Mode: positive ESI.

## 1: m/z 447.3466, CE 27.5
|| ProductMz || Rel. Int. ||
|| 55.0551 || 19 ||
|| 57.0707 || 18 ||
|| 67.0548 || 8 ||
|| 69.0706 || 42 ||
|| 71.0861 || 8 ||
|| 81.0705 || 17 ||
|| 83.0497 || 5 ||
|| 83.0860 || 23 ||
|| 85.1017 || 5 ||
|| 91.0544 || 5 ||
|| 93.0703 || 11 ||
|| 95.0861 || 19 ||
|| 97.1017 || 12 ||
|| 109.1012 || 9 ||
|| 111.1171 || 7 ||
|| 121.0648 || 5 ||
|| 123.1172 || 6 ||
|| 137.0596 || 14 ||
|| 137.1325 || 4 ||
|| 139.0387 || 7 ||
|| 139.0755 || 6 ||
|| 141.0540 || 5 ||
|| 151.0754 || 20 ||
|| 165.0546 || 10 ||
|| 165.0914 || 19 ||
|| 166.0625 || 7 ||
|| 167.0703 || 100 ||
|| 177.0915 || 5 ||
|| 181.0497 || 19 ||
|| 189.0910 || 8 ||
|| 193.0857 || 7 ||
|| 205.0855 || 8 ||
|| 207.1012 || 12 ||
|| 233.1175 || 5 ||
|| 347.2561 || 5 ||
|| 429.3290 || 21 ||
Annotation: Composition C28H47O4+; not identified further. Estimated probability 0.91.
Peak assignments: m/z 233.1175 C14H17O3+; m/z 207.1012 C12H15O3+; m/z 205.0855 C12H13O3+; m/z 193.0857 C11H13O3+; m/z 189.0910 C12H13O2+; m/z 181.0497 C9H9O4+; m/z 177.0915 C11H13O2+; m/z 167.0703 C9H11O3+; m/z 165.0914 C10H13O2+; m/z 165.0546 C9H9O3+; m/z 151.0754 C9H11O2+; m/z 141.0540 C7H9O3+; m/z 139.0755 C8H11O2+; m/z 139.0387 C7H7O3+; m/z 137.1325 C10H17+; m/z 137.0596 C8H9O2+; m/z 123.1172 C9H15+; m/z 121.0648 C8H9O+; m/z 111.1171 C8H15+; m/z 109.1012 C8H13+; m/z 97.1017 C7H13+; m/z 95.0861 C7H11+; m/z 93.0703 C7H9+; m/z 91.0544 C7H7+; m/z 85.1017 C6H13+; m/z 83.0860 C6H11+; m/z 83.0497 C5H7O+; m/z 81.0705 C6H9+; m/z 71.0861 C5H11+; m/z 69.0706 C5H9+; m/z 67.0548 C5H7+; m/z 57.0707 C4H9+; m/z 55.0551 C4H7+

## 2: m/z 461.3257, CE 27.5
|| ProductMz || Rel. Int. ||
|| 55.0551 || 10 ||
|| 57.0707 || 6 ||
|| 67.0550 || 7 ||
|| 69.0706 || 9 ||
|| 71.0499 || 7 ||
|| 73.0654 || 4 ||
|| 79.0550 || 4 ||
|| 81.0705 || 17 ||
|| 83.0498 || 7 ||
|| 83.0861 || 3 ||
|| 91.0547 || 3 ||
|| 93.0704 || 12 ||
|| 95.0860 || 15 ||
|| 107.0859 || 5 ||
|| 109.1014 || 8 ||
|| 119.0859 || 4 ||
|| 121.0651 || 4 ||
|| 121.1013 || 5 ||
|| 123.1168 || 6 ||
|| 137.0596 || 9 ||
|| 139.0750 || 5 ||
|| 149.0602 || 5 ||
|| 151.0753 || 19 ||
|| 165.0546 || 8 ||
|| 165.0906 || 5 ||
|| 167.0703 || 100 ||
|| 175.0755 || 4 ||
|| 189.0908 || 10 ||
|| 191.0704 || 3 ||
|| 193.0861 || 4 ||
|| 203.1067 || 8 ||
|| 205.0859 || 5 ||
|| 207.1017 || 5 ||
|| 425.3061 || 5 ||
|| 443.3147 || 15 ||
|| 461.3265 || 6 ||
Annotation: Composition C28H45O5+; not identified further. Estimated probability 0.99.
Peak assignments: m/z 461.3265 C28H45O5+ (precursor); m/z 443.3147 C28H43O4+ (loss of H2O); m/z 425.3061 C28H41O3+ (loss of 2 H2O); m/z 207.1017 C12H15O3+; m/z 205.0859 C12H13O3+; m/z 203.1067 C13H15O2+; m/z 189.0908 C12H13O2+; m/z 175.0755 C11H11O2+; m/z 167.0703 C9H11O3+; m/z 165.0906 C10H13O2+; m/z 165.0546 C9H9O3+; m/z 151.0753 C9H11O2+; m/z 149.0602 C9H9O2+; m/z 139.0750 C8H11O2+; m/z 137.0596 C8H9O2+; m/z 123.1168 C9H15+; m/z 121.1013 C9H13+; m/z 119.0859 C9H11+; m/z 109.1014 C8H13+; m/z 107.0859 C8H11+; m/z 95.0860 C7H11+; m/z 93.0704 C7H9+; m/z 83.0498 C5H7O+; m/z 81.0705 C6H9+; m/z 71.0499 C4H7O+; m/z 69.0706 C5H9+; m/z 67.0550 C5H7+; m/z 57.0707 C4H9+; m/z 55.0551 C4H7+

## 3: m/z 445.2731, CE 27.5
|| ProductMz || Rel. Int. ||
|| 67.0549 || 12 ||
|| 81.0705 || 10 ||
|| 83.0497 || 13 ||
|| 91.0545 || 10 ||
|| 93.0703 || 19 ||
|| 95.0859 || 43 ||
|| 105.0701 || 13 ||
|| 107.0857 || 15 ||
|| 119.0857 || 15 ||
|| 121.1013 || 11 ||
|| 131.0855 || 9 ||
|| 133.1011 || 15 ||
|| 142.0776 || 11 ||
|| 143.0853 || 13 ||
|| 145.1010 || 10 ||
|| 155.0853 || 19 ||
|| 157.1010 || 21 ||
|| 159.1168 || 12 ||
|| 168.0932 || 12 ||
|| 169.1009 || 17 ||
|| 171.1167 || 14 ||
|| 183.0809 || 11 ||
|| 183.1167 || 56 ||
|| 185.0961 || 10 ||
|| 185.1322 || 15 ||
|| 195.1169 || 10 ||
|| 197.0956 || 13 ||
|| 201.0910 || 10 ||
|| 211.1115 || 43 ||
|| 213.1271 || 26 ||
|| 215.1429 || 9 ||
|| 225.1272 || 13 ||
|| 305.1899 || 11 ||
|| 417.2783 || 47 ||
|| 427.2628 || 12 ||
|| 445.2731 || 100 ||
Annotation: Composition C30H37O3+; not identified further. Estimated probability 0.91.
Peak assignments: m/z 445.2731 C30H37O3+ (precursor); m/z 427.2628 C30H35O2+ (loss of H2O); m/z 417.2783 C29H37O2+ (loss of CO); m/z 305.1899 C22H25O+; m/z 225.1272 C16H17O+; m/z 215.1429 C15H19O+; m/z 213.1271 C15H17O+; m/z 211.1115 C15H15O+; m/z 201.0910 C13H13O2+; m/z 197.0956 C14H13O+; m/z 195.1169 C15H15+; m/z 185.1322 C14H17+; m/z 185.0961 C13H13O+; m/z 183.1167 C14H15+; m/z 183.0809 C13H11O+; m/z 171.1167 C13H15+; m/z 169.1009 C13H13+; m/z 168.0932 C13H12+•; m/z 159.1168 C12H15+; m/z 157.1010 C12H13+; m/z 155.0853 C12H11+; m/z 145.1010 C11H13+; m/z 143.0853 C11H11+; m/z 142.0776 C11H10+•; m/z 133.1011 C10H13+; m/z 131.0855 C10H11+; m/z 121.1013 C9H13+; m/z 119.0857 C9H11+; m/z 107.0857 C8H11+; m/z 105.0701 C8H9+; m/z 95.0859 C7H11+; m/z 93.0703 C7H9+; m/z 91.0545 C7H7+; m/z 83.0497 C5H7O+; m/z 81.0705 C6H9+; m/z 67.0549 C5H7+

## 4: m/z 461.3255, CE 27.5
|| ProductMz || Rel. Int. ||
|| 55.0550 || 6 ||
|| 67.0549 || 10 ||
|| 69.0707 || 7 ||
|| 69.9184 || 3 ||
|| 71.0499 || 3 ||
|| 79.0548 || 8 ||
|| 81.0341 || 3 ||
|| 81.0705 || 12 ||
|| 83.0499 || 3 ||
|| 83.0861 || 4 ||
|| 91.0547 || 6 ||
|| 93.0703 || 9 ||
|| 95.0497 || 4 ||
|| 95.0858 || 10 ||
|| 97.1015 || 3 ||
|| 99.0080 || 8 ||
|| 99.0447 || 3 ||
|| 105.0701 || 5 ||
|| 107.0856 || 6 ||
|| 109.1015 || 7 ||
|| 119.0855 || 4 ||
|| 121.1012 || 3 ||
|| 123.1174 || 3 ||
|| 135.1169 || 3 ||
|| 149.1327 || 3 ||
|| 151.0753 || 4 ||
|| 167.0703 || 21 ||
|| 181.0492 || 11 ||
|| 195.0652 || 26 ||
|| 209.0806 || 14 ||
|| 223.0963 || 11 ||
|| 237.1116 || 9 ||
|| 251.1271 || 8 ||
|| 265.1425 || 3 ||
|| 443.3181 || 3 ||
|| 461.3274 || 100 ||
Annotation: Composition C28H45O5+; not identified further. Estimated probability 0.98.
Peak assignments: m/z 461.3274 C28H45O5+ (precursor); m/z 251.1271 C14H19O4+; m/z 237.1116 C13H17O4+; m/z 223.0963 C12H15O4+; m/z 209.0806 C11H13O4+; m/z 195.0652 C10H11O4+; m/z 181.0492 C9H9O4+; m/z 167.0703 C9H11O3+; m/z 151.0753 C9H11O2+; m/z 149.1327 C11H17+; m/z 135.1169 C10H15+; m/z 123.1174 C9H15+; m/z 121.1012 C9H13+; m/z 119.0855 C9H11+; m/z 109.1015 C8H13+; m/z 107.0856 C8H11+; m/z 105.0701 C8H9+; m/z 99.0447 C5H7O2+; m/z 99.0080 C4H3O3+; m/z 97.1015 C7H13+; m/z 95.0858 C7H11+; m/z 95.0497 C6H7O+; m/z 93.0703 C7H9+; m/z 91.0547 C7H7+; m/z 83.0861 C6H11+; m/z 83.0499 C5H7O+; m/z 81.0705 C6H9+; m/z 81.0341 C5H5O+; m/z 79.0548 C6H7+; m/z 71.0499 C4H7O+; m/z 69.0707 C5H9+; m/z 67.0549 C5H7+; m/z 55.0550 C4H7+

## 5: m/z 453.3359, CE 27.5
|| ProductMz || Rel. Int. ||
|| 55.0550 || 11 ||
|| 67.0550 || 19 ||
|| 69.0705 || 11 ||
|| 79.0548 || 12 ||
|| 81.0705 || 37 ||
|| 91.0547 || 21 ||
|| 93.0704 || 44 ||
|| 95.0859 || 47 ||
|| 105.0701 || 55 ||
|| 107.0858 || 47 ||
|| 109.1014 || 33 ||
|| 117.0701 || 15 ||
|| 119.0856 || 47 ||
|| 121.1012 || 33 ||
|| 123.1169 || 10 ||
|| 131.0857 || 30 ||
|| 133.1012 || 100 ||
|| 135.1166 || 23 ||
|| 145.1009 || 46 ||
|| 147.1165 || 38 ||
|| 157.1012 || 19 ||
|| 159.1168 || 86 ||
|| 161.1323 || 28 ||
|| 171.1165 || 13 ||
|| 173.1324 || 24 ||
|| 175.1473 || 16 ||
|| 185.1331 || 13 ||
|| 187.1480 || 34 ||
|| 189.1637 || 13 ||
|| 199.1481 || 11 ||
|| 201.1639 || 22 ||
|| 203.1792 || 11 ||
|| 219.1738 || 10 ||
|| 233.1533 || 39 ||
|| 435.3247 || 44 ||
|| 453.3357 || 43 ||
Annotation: Composition C30H45O3+; not identified further. Estimated probability 1.00.
Peak assignments: m/z 453.3357 C30H45O3+ (precursor); m/z 435.3247 C30H43O2+ (loss of H2O); m/z 233.1533 C15H21O2+; m/z 219.1738 C15H23O+; m/z 203.1792 C15H23+; m/z 201.1639 C15H21+; m/z 199.1481 C15H19+; m/z 189.1637 C14H21+; m/z 187.1480 C14H19+; m/z 185.1331 C14H17+; m/z 175.1473 C13H19+; m/z 173.1324 C13H17+; m/z 171.1165 C13H15+; m/z 161.1323 C12H17+; m/z 159.1168 C12H15+; m/z 157.1012 C12H13+; m/z 147.1165 C11H15+; m/z 145.1009 C11H13+; m/z 135.1166 C10H15+; m/z 133.1012 C10H13+; m/z 131.0857 C10H11+; m/z 123.1169 C9H15+; m/z 121.1012 C9H13+; m/z 119.0856 C9H11+; m/z 117.0701 C9H9+; m/z 109.1014 C8H13+; m/z 107.0858 C8H11+; m/z 105.0701 C8H9+; m/z 95.0859 C7H11+; m/z 93.0704 C7H9+; m/z 91.0547 C7H7+; m/z 81.0705 C6H9+; m/z 79.0548 C6H7+; m/z 69.0705 C5H9+; m/z 67.0550 C5H7+; m/z 55.0550 C4H7+

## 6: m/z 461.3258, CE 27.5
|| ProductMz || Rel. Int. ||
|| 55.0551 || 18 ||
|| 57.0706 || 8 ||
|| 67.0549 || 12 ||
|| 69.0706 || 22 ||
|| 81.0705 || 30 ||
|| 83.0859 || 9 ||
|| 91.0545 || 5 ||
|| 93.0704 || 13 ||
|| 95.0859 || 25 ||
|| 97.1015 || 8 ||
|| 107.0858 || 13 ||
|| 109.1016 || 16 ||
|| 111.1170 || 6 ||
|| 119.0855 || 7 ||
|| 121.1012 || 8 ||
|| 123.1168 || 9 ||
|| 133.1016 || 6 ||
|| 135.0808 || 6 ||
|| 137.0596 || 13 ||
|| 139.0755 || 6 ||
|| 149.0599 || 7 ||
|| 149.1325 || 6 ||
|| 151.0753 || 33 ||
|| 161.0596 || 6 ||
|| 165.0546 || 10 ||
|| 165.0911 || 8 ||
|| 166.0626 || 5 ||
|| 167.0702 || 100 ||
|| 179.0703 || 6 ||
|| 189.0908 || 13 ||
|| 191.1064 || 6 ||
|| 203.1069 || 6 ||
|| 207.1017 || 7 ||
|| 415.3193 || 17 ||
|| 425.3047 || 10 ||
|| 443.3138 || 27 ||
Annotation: Composition C28H45O5+; not identified further. Estimated probability 0.99.
Peak assignments: m/z 425.3047 C28H41O3+ (loss of 2 H2O); m/z 415.3193 C27H43O3+ (loss of CH2O2); m/z 207.1017 C12H15O3+; m/z 203.1069 C13H15O2+; m/z 191.1064 C12H15O2+; m/z 189.0908 C12H13O2+; m/z 179.0703 C10H11O3+; m/z 167.0702 C9H11O3+; m/z 165.0911 C10H13O2+; m/z 165.0546 C9H9O3+; m/z 161.0596 C10H9O2+; m/z 151.0753 C9H11O2+; m/z 149.1325 C11H17+; m/z 149.0599 C9H9O2+; m/z 139.0755 C8H11O2+; m/z 137.0596 C8H9O2+; m/z 135.0808 C9H11O+; m/z 133.1016 C10H13+; m/z 123.1168 C9H15+; m/z 121.1012 C9H13+; m/z 119.0855 C9H11+; m/z 111.1170 C8H15+; m/z 109.1016 C8H13+; m/z 107.0858 C8H11+; m/z 97.1015 C7H13+; m/z 95.0859 C7H11+; m/z 93.0704 C7H9+; m/z 91.0545 C7H7+; m/z 83.0859 C6H11+; m/z 81.0705 C6H9+; m/z 69.0706 C5H9+; m/z 67.0549 C5H7+; m/z 57.0706 C4H9+; m/z 55.0551 C4H7+

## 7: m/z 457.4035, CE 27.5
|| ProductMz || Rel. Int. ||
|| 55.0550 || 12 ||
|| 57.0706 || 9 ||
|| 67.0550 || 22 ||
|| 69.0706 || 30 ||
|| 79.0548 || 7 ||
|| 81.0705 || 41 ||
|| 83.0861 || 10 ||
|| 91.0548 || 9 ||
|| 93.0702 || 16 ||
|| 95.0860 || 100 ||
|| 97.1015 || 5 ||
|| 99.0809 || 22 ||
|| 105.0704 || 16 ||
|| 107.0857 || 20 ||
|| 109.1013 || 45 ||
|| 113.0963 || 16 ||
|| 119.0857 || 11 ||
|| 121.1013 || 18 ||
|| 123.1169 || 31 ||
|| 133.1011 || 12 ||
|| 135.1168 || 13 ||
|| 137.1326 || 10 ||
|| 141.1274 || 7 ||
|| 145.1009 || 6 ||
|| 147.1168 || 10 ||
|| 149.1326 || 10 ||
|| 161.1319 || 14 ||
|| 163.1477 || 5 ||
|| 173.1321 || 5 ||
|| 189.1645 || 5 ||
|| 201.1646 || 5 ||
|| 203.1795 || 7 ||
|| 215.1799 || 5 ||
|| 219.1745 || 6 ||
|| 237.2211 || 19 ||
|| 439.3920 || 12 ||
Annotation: Composition C31H53O2+; not identified further. Estimated probability 0.99.
Peak assignments: m/z 439.3920 C31H51O+ (loss of H2O); m/z 237.2211 C16H29O+; m/z 219.1745 C15H23O+; m/z 215.1799 C16H23+; m/z 203.1795 C15H23+; m/z 201.1646 C15H21+; m/z 189.1645 C14H21+; m/z 173.1321 C13H17+; m/z 163.1477 C12H19+; m/z 161.1319 C12H17+; m/z 149.1326 C11H17+; m/z 147.1168 C11H15+; m/z 145.1009 C11H13+; m/z 141.1274 C9H17O+; m/z 137.1326 C10H17+; m/z 135.1168 C10H15+; m/z 133.1011 C10H13+; m/z 123.1169 C9H15+; m/z 121.1013 C9H13+; m/z 119.0857 C9H11+; m/z 113.0963 C7H13O+; m/z 109.1013 C8H13+; m/z 107.0857 C8H11+; m/z 105.0704 C8H9+; m/z 99.0809 C6H11O+; m/z 97.1015 C7H13+; m/z 95.0860 C7H11+; m/z 93.0702 C7H9+; m/z 91.0548 C7H7+; m/z 83.0861 C6H11+; m/z 81.0705 C6H9+; m/z 79.0548 C6H7+; m/z 69.0706 C5H9+; m/z 67.0550 C5H7+; m/z 57.0706 C4H9+; m/z 55.0550 C4H7+

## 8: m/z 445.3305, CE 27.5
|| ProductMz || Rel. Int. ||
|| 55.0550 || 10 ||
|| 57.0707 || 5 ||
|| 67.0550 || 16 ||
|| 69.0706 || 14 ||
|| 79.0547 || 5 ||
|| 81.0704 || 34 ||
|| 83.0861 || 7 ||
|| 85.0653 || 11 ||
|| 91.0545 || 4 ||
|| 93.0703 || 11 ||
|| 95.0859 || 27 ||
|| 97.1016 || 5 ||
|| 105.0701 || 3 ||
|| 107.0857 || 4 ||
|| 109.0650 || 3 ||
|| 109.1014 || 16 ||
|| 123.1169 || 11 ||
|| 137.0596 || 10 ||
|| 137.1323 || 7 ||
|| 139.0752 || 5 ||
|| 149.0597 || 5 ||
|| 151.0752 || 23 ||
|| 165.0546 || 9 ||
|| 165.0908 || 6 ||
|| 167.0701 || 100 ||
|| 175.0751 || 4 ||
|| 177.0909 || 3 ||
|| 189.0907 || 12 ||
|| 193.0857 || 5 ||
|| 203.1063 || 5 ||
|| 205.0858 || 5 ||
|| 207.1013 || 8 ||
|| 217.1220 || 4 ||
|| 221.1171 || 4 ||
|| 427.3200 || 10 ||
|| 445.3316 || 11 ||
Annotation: Composition C28H45O4+; not identified further. Likely class: Prenol lipids. Estimated probability 0.92.
Peak assignments: m/z 445.3316 C28H45O4+ (precursor); m/z 427.3200 C28H43O3+ (loss of H2O); m/z 207.1013 C12H15O3+; m/z 205.0858 C12H13O3+; m/z 203.1063 C13H15O2+; m/z 193.0857 C11H13O3+; m/z 189.0907 C12H13O2+; m/z 167.0701 C9H11O3+; m/z 165.0908 C10H13O2+; m/z 165.0546 C9H9O3+; m/z 151.0752 C9H11O2+; m/z 149.0597 C9H9O2+; m/z 139.0752 C8H11O2+; m/z 137.1323 C10H17+; m/z 137.0596 C8H9O2+; m/z 123.1169 C9H15+; m/z 109.1014 C8H13+; m/z 107.0857 C8H11+; m/z 97.1016 C7H13+; m/z 95.0859 C7H11+; m/z 93.0703 C7H9+; m/z 85.0653 C5H9O+; m/z 83.0861 C6H11+; m/z 81.0704 C6H9+; m/z 79.0547 C6H7+; m/z 69.0706 C5H9+; m/z 67.0550 C5H7+; m/z 57.0707 C4H9+; m/z 55.0550 C4H7+

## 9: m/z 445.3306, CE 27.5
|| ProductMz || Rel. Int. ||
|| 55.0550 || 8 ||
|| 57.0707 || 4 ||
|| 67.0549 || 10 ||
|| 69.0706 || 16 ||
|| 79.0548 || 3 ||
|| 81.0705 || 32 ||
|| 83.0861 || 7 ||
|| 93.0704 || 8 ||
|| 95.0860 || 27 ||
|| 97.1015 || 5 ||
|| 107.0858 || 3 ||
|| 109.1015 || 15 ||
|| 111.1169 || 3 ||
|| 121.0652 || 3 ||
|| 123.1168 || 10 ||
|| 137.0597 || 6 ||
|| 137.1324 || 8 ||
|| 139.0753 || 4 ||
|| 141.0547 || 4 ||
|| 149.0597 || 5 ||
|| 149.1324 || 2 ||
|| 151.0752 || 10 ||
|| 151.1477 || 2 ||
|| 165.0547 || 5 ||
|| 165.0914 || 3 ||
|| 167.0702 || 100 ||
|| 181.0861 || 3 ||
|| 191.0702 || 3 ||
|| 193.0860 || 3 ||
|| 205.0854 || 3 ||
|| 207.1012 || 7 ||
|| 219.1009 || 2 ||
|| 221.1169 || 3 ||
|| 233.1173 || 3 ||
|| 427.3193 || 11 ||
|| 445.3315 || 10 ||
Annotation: Composition C28H45O4+; not identified further. Estimated probability 0.92.
Peak assignments: m/z 445.3315 C28H45O4+ (precursor); m/z 427.3193 C28H43O3+ (loss of H2O); m/z 207.1012 C12H15O3+; m/z 167.0702 C9H11O3+; m/z 165.0547 C9H9O3+; m/z 151.0752 C9H11O2+; m/z 149.0597 C9H9O2+; m/z 139.0753 C8H11O2+; m/z 137.1324 C10H17+; m/z 137.0597 C8H9O2+; m/z 123.1168 C9H15+; m/z 109.1015 C8H13+; m/z 97.1015 C7H13+; m/z 95.0860 C7H11+; m/z 93.0704 C7H9+; m/z 83.0861 C6H11+; m/z 81.0705 C6H9+; m/z 69.0706 C5H9+; m/z 67.0549 C5H7+; m/z 55.0550 C4H7+

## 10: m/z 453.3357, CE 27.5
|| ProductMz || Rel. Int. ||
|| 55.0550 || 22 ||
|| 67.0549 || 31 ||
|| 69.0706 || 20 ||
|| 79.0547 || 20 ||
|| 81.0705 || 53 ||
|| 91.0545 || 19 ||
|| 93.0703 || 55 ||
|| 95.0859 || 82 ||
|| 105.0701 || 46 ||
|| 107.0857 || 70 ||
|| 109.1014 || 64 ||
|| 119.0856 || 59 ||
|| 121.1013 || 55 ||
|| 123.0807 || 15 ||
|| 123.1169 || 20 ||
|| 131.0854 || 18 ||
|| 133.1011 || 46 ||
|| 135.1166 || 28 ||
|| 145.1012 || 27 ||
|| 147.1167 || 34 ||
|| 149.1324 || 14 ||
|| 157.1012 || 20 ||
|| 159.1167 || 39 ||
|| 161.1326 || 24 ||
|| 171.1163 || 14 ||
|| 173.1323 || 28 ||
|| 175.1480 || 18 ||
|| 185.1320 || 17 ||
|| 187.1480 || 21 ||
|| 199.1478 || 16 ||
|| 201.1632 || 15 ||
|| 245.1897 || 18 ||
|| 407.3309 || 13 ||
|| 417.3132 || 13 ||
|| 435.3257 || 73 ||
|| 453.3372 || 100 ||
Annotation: Composition C30H45O3+; not identified further. Estimated probability 1.00.
Peak assignments: m/z 453.3372 C30H45O3+ (precursor); m/z 435.3257 C30H43O2+ (loss of H2O); m/z 407.3309 C29H43O+ (loss of CH2O2); m/z 245.1897 C17H25O+; m/z 201.1632 C15H21+; m/z 199.1478 C15H19+; m/z 187.1480 C14H19+; m/z 185.1320 C14H17+; m/z 175.1480 C13H19+; m/z 173.1323 C13H17+; m/z 171.1163 C13H15+; m/z 161.1326 C12H17+; m/z 159.1167 C12H15+; m/z 157.1012 C12H13+; m/z 149.1324 C11H17+; m/z 147.1167 C11H15+; m/z 145.1012 C11H13+; m/z 135.1166 C10H15+; m/z 133.1011 C10H13+; m/z 131.0854 C10H11+; m/z 123.1169 C9H15+; m/z 123.0807 C8H11O+; m/z 121.1013 C9H13+; m/z 119.0856 C9H11+; m/z 109.1014 C8H13+; m/z 107.0857 C8H11+; m/z 105.0701 C8H9+; m/z 95.0859 C7H11+; m/z 93.0703 C7H9+; m/z 91.0545 C7H7+; m/z 81.0705 C6H9+; m/z 79.0547 C6H7+; m/z 69.0706 C5H9+; m/z 67.0549 C5H7+; m/z 55.0550 C4H7+

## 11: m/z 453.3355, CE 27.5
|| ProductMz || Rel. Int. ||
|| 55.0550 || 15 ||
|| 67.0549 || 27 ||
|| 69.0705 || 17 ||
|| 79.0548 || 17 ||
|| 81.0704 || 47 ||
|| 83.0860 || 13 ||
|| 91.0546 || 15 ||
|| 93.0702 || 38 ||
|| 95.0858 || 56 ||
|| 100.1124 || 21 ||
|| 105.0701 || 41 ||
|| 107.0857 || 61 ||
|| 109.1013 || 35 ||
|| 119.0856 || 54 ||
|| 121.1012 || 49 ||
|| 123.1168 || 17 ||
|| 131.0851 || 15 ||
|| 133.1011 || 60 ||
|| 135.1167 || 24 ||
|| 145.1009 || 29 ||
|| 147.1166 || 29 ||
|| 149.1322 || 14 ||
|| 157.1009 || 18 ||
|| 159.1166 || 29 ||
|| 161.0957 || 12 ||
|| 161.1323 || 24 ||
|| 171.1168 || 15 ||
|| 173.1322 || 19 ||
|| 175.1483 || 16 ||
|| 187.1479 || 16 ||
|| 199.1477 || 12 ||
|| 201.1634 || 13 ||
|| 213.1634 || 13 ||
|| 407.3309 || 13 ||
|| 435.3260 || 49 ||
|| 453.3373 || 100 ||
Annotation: Composition C30H45O3+; not identified further. Estimated probability 1.00.
Peak assignments: m/z 453.3373 C30H45O3+ (precursor); m/z 435.3260 C30H43O2+ (loss of H2O); m/z 407.3309 C29H43O+ (loss of CH2O2); m/z 213.1634 C16H21+; m/z 201.1634 C15H21+; m/z 199.1477 C15H19+; m/z 187.1479 C14H19+; m/z 175.1483 C13H19+; m/z 173.1322 C13H17+; m/z 171.1168 C13H15+; m/z 161.1323 C12H17+; m/z 161.0957 C11H13O+; m/z 159.1166 C12H15+; m/z 157.1009 C12H13+; m/z 149.1322 C11H17+; m/z 147.1166 C11H15+; m/z 145.1009 C11H13+; m/z 135.1167 C10H15+; m/z 133.1011 C10H13+; m/z 131.0851 C10H11+; m/z 123.1168 C9H15+; m/z 121.1012 C9H13+; m/z 119.0856 C9H11+; m/z 109.1013 C8H13+; m/z 107.0857 C8H11+; m/z 105.0701 C8H9+; m/z 95.0858 C7H11+; m/z 93.0702 C7H9+; m/z 91.0546 C7H7+; m/z 83.0860 C6H11+; m/z 81.0704 C6H9+; m/z 79.0548 C6H7+; m/z 69.0705 C5H9+; m/z 67.0549 C5H7+; m/z 55.0550 C4H7+

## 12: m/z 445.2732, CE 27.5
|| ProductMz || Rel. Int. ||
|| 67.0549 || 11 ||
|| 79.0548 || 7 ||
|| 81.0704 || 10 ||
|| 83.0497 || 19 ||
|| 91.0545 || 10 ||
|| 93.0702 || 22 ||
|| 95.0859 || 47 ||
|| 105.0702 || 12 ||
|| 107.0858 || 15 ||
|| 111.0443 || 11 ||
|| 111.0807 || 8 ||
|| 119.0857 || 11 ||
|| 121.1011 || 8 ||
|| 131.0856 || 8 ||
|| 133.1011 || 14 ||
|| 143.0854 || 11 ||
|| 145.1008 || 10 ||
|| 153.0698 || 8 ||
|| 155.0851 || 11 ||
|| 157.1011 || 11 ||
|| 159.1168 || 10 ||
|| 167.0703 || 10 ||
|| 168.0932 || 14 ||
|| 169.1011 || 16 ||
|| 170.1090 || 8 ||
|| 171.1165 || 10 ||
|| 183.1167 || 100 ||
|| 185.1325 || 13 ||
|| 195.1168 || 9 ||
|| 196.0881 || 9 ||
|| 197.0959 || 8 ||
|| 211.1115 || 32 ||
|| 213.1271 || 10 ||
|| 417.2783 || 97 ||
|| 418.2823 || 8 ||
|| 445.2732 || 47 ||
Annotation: Composition C30H37O3+; not identified further. Estimated probability 0.91.
Peak assignments: m/z 445.2732 C30H37O3+ (precursor); m/z 417.2783 C29H37O2+ (loss of CO); m/z 213.1271 C15H17O+; m/z 211.1115 C15H15O+; m/z 197.0959 C14H13O+; m/z 195.1168 C15H15+; m/z 185.1325 C14H17+; m/z 183.1167 C14H15+; m/z 171.1165 C13H15+; m/z 169.1011 C13H13+; m/z 168.0932 C13H12+•; m/z 167.0703 C9H11O3+; m/z 159.1168 C12H15+; m/z 157.1011 C12H13+; m/z 155.0851 C12H11+; m/z 153.0698 C12H9+; m/z 145.1008 C11H13+; m/z 143.0854 C11H11+; m/z 133.1011 C10H13+; m/z 131.0856 C10H11+; m/z 121.1011 C9H13+; m/z 119.0857 C9H11+; m/z 111.0807 C7H11O+; m/z 111.0443 C6H7O2+; m/z 107.0858 C8H11+; m/z 105.0702 C8H9+; m/z 95.0859 C7H11+; m/z 93.0702 C7H9+; m/z 91.0545 C7H7+; m/z 83.0497 C5H7O+; m/z 81.0704 C6H9+; m/z 79.0548 C6H7+; m/z 67.0549 C5H7+

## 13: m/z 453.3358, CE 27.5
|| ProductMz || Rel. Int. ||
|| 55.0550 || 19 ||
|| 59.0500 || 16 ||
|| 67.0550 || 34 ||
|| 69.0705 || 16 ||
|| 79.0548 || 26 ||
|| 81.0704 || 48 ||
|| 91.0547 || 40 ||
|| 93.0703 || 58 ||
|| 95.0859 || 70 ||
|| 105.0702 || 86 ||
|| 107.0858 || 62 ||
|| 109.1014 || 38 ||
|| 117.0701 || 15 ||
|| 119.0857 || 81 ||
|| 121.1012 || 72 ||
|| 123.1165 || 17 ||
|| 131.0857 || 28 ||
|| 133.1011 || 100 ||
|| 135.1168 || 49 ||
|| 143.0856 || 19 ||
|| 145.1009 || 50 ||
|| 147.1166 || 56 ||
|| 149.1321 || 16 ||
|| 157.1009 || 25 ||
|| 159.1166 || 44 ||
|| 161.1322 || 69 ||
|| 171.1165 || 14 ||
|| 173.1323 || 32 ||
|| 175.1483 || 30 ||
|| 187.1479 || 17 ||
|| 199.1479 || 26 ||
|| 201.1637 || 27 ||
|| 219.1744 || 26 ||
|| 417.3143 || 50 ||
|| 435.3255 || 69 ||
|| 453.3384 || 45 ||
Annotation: Composition C30H45O3+; not identified further. Estimated probability 1.00.
Peak assignments: m/z 453.3384 C30H45O3+ (precursor); m/z 435.3255 C30H43O2+ (loss of H2O); m/z 417.3143 C30H41O+ (loss of 2 H2O); m/z 219.1744 C15H23O+; m/z 201.1637 C15H21+; m/z 199.1479 C15H19+; m/z 187.1479 C14H19+; m/z 175.1483 C13H19+; m/z 173.1323 C13H17+; m/z 171.1165 C13H15+; m/z 161.1322 C12H17+; m/z 159.1166 C12H15+; m/z 157.1009 C12H13+; m/z 149.1321 C11H17+; m/z 147.1166 C11H15+; m/z 145.1009 C11H13+; m/z 143.0856 C11H11+; m/z 135.1168 C10H15+; m/z 133.1011 C10H13+; m/z 131.0857 C10H11+; m/z 123.1165 C9H15+; m/z 121.1012 C9H13+; m/z 119.0857 C9H11+; m/z 117.0701 C9H9+; m/z 109.1014 C8H13+; m/z 107.0858 C8H11+; m/z 105.0702 C8H9+; m/z 95.0859 C7H11+; m/z 93.0703 C7H9+; m/z 91.0547 C7H7+; m/z 81.0704 C6H9+; m/z 79.0548 C6H7+; m/z 69.0705 C5H9+; m/z 67.0550 C5H7+; m/z 59.0500 C3H7O+; m/z 55.0550 C4H7+

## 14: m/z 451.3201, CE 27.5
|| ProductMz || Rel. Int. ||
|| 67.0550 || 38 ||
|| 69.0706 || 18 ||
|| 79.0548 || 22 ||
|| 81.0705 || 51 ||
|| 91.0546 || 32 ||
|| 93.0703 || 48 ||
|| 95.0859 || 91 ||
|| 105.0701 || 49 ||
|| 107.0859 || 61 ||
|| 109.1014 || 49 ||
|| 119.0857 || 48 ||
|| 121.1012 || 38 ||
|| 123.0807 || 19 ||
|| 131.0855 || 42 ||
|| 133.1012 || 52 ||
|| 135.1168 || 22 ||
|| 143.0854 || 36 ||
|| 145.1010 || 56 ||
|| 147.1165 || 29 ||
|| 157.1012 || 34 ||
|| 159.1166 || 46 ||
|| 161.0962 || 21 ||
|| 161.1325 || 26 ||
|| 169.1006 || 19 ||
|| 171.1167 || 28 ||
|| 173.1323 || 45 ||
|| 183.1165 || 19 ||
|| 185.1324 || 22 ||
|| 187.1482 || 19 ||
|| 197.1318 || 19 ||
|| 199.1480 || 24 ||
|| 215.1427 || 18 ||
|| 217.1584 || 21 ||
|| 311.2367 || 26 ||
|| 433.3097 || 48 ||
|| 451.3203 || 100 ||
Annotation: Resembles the [M+H-H2O]+ spectrum of enoxolone (CC1(C(=O)O)CCC2(C)CCC3(C)C(=CC(=O)C4C5(C)CCC(O)C(C)(C)C5CCC43C)C2C1, m/z 453.3363); the precursor differs by -H2. That gives C30H43O3+. Treat the relationship as a lead only.
Peak assignments: m/z 451.3203 C30H43O3+ (precursor); m/z 433.3097 C30H41O2+ (loss of H2O); m/z 217.1584 C15H21O+; m/z 215.1427 C15H19O+; m/z 199.1480 C15H19+; m/z 197.1318 C15H17+; m/z 187.1482 C14H19+; m/z 185.1324 C14H17+; m/z 183.1165 C14H15+; m/z 173.1323 C13H17+; m/z 171.1167 C13H15+; m/z 169.1006 C13H13+; m/z 161.1325 C12H17+; m/z 161.0962 C11H13O+; m/z 159.1166 C12H15+; m/z 157.1012 C12H13+; m/z 147.1165 C11H15+; m/z 145.1010 C11H13+; m/z 143.0854 C11H11+; m/z 135.1168 C10H15+; m/z 133.1012 C10H13+; m/z 131.0855 C10H11+; m/z 121.1012 C9H13+; m/z 119.0857 C9H11+; m/z 109.1014 C8H13+; m/z 107.0859 C8H11+; m/z 105.0701 C8H9+; m/z 95.0859 C7H11+; m/z 93.0703 C7H9+; m/z 91.0546 C7H7+; m/z 81.0705 C6H9+; m/z 79.0548 C6H7+; m/z 69.0706 C5H9+; m/z 67.0550 C5H7+

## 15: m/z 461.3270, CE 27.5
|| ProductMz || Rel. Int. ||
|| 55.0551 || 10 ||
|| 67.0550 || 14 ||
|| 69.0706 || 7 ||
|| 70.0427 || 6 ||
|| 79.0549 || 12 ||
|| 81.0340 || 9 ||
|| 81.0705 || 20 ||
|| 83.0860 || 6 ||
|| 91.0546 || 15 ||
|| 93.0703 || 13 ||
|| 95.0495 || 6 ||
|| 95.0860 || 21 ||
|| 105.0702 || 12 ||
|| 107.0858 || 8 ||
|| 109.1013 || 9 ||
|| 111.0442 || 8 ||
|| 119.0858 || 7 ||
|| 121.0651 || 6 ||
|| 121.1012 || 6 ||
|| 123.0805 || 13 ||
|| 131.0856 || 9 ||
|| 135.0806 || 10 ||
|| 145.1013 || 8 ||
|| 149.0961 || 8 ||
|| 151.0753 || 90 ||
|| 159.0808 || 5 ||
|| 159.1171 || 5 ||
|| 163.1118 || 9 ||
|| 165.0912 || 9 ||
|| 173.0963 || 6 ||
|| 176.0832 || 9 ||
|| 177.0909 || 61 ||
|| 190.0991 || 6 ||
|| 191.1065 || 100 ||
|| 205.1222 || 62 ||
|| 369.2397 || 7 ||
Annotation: Composition C28H45O5+; not identified further. Estimated probability 0.99.
Peak assignments: m/z 205.1222 C13H17O2+; m/z 191.1065 C12H15O2+; m/z 177.0909 C11H13O2+; m/z 173.0963 C12H13O+; m/z 165.0912 C10H13O2+; m/z 163.1118 C11H15O+; m/z 159.1171 C12H15+; m/z 159.0808 C11H11O+; m/z 151.0753 C9H11O2+; m/z 149.0961 C10H13O+; m/z 145.1013 C11H13+; m/z 135.0806 C9H11O+; m/z 131.0856 C10H11+; m/z 123.0805 C8H11O+; m/z 121.1012 C9H13+; m/z 121.0651 C8H9O+; m/z 119.0858 C9H11+; m/z 111.0442 C6H7O2+; m/z 109.1013 C8H13+; m/z 107.0858 C8H11+; m/z 105.0702 C8H9+; m/z 95.0860 C7H11+; m/z 95.0495 C6H7O+; m/z 93.0703 C7H9+; m/z 91.0546 C7H7+; m/z 83.0860 C6H11+; m/z 81.0705 C6H9+; m/z 81.0340 C5H5O+; m/z 79.0549 C6H7+; m/z 69.0706 C5H9+; m/z 67.0550 C5H7+; m/z 55.0551 C4H7+

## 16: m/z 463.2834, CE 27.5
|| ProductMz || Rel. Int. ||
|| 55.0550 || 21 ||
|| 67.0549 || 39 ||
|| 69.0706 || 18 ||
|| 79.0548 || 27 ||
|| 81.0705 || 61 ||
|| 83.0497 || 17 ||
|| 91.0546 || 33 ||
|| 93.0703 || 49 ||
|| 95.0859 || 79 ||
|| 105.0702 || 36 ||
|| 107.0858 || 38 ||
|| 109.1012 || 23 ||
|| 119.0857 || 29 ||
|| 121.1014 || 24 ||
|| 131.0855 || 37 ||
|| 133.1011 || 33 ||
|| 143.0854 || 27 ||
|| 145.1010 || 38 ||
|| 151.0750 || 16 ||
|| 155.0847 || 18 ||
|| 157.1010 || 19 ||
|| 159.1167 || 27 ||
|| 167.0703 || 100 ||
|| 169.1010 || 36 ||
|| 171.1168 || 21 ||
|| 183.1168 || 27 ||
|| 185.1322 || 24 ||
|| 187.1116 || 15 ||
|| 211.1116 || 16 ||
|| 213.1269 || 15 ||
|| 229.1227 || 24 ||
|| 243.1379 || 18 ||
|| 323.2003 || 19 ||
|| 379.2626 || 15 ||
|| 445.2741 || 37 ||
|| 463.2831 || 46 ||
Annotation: Composition C30H39O4+; not identified further. Estimated probability 0.99.
Peak assignments: m/z 463.2831 C30H39O4+ (precursor); m/z 445.2741 C30H37O3+ (loss of H2O); m/z 379.2626 C26H35O2+ (loss of C4H4O2); m/z 323.2003 C22H27O2+; m/z 243.1379 C16H19O2+; m/z 229.1227 C15H17O2+; m/z 213.1269 C15H17O+; m/z 211.1116 C15H15O+; m/z 187.1116 C13H15O+; m/z 185.1322 C14H17+; m/z 183.1168 C14H15+; m/z 171.1168 C13H15+; m/z 169.1010 C13H13+; m/z 167.0703 C9H11O3+; m/z 159.1167 C12H15+; m/z 157.1010 C12H13+; m/z 155.0847 C12H11+; m/z 151.0750 C9H11O2+; m/z 145.1010 C11H13+; m/z 143.0854 C11H11+; m/z 133.1011 C10H13+; m/z 131.0855 C10H11+; m/z 121.1014 C9H13+; m/z 119.0857 C9H11+; m/z 109.1012 C8H13+; m/z 107.0858 C8H11+; m/z 105.0702 C8H9+; m/z 95.0859 C7H11+; m/z 93.0703 C7H9+; m/z 91.0546 C7H7+; m/z 83.0497 C5H7O+; m/z 81.0705 C6H9+; m/z 79.0548 C6H7+; m/z 69.0706 C5H9+; m/z 67.0549 C5H7+; m/z 55.0550 C4H7+

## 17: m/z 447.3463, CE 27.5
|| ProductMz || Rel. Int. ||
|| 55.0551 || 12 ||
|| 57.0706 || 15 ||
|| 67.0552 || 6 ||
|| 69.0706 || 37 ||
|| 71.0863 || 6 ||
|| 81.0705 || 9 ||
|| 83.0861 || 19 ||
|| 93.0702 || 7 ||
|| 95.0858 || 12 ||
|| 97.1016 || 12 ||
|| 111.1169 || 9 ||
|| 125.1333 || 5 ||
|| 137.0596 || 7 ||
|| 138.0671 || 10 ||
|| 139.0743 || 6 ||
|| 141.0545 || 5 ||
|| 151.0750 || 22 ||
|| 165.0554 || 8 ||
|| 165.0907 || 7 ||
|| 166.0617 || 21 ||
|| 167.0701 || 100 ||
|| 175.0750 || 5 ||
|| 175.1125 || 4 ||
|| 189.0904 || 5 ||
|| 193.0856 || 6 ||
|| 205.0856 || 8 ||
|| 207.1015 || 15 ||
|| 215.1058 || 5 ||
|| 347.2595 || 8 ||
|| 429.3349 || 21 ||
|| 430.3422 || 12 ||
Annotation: Composition C28H47O4+; not identified further. Estimated probability 0.91.
Peak assignments: m/z 429.3349 C28H45O3+ (loss of H2O); m/z 215.1058 C14H15O2+; m/z 207.1015 C12H15O3+; m/z 205.0856 C12H13O3+; m/z 193.0856 C11H13O3+; m/z 189.0904 C12H13O2+; m/z 175.1125 C12H15O+; m/z 175.0750 C11H11O2+; m/z 167.0701 C9H11O3+; m/z 166.0617 C9H10O3+•; m/z 165.0907 C10H13O2+; m/z 165.0554 C9H9O3+; m/z 151.0750 C9H11O2+; m/z 141.0545 C7H9O3+; m/z 138.0671 C8H10O2+•; m/z 137.0596 C8H9O2+; m/z 125.1333 C9H17+; m/z 111.1169 C8H15+; m/z 97.1016 C7H13+; m/z 95.0858 C7H11+; m/z 93.0702 C7H9+; m/z 83.0861 C6H11+; m/z 81.0705 C6H9+; m/z 71.0863 C5H11+; m/z 69.0706 C5H9+; m/z 67.0552 C5H7+; m/z 57.0706 C4H9+; m/z 55.0551 C4H7+

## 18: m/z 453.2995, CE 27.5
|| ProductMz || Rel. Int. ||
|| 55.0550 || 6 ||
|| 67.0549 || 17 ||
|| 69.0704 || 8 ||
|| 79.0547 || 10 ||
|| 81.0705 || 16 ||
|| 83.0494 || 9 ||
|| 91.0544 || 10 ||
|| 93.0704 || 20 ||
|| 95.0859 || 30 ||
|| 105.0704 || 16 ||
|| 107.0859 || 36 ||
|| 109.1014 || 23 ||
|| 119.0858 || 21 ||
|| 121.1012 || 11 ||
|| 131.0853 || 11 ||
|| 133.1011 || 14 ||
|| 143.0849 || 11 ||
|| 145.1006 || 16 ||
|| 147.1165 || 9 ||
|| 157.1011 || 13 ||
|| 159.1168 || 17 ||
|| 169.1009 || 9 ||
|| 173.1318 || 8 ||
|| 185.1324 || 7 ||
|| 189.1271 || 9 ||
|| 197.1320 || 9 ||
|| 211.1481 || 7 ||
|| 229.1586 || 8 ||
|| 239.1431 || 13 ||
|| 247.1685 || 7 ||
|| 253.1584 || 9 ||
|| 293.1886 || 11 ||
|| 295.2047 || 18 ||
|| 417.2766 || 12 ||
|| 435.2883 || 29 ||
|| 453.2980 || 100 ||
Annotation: Composition C29H41O4+; not identified further. Estimated probability 0.98.
Peak assignments: m/z 453.2980 C29H41O4+ (precursor); m/z 435.2883 C29H39O3+ (loss of H2O); m/z 295.2047 C21H27O+; m/z 253.1584 C18H21O+; m/z 247.1685 C16H23O2+; m/z 239.1431 C17H19O+; m/z 229.1586 C16H21O+; m/z 211.1481 C16H19+; m/z 197.1320 C15H17+; m/z 189.1271 C13H17O+; m/z 185.1324 C14H17+; m/z 173.1318 C13H17+; m/z 169.1009 C13H13+; m/z 159.1168 C12H15+; m/z 157.1011 C12H13+; m/z 147.1165 C11H15+; m/z 145.1006 C11H13+; m/z 143.0849 C11H11+; m/z 133.1011 C10H13+; m/z 131.0853 C10H11+; m/z 121.1012 C9H13+; m/z 119.0858 C9H11+; m/z 109.1014 C8H13+; m/z 107.0859 C8H11+; m/z 105.0704 C8H9+; m/z 95.0859 C7H11+; m/z 93.0704 C7H9+; m/z 91.0544 C7H7+; m/z 83.0494 C5H7O+; m/z 81.0705 C6H9+; m/z 79.0547 C6H7+; m/z 69.0704 C5H9+; m/z 67.0549 C5H7+; m/z 55.0550 C4H7+

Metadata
Study organism: Kadsura longipedunculata
Mass spectrometer: Q Exactive
Title: Reference metabolome of Kadsura longipedunculata, several tissues, redundant spectra removed
